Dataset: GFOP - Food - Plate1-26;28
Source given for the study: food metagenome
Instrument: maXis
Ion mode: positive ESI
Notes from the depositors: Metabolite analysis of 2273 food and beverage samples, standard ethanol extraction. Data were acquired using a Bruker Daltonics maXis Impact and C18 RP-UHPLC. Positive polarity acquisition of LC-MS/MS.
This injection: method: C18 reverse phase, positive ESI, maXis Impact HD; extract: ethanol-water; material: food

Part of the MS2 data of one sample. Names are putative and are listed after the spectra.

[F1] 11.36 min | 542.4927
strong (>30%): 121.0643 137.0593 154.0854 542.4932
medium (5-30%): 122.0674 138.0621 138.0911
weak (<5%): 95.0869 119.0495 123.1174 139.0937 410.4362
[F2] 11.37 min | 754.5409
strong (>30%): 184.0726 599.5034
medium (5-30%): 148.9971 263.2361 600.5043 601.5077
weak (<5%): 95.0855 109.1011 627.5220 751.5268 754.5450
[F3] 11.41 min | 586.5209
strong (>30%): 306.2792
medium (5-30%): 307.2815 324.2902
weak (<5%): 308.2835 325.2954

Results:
F1 (542.4927): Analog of FA 27:1 amide of tyramine; mass difference +14.0157, +CH2. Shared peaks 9, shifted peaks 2. Formula C36H63NO2, [M+H]+. Most simply one more CH2 (methylated form or homolog), position undetermined.
Fragment ions: 119.0495 = C8H7O+; 121.0643 = C8H9O+; 123.1174 = C9H15+; 137.0593 = C8H9O2+; 138.0911 = C8H12NO+; 154.0854 = C8H12NO2+; 410.4362 = C27H56NO+; 542.4932 = C36H64NO2+ precursor
F2 (754.5409): PC 34:4, C42H76NO8P, [M+H]+; phosphatidylcholine by its class-specific fragments.
Fragment ions: 184.0726 = C5H15NO4P+; 263.2361 = C18H31O+; 599.5034 = C39H67O4+; 754.5450 = C42H77NO8P+ precursor
F3 (586.5209): Likely formula C38H67NO3 ([M+H]+, ion C38H68NO3+). Likely class: Fatty Acyls.
Fragment ions: 306.2792 = C20H36NO+; 324.2902 = C20H38NO2+
Structure candidates for C38H67NO3 [M+H]+, most likely first: 0.18 CCCCCC=CCC=CCCCCCCCC(=O)NCCOC(=O)CCCCCCCC=CCC=CCCCCC (in silico); 0.04 CCCCCC=CCC=CCCCCCCCC(=O)N(CCO)C(=O)CCCCCCCC=CCC=CCCCCC; 0.78 other
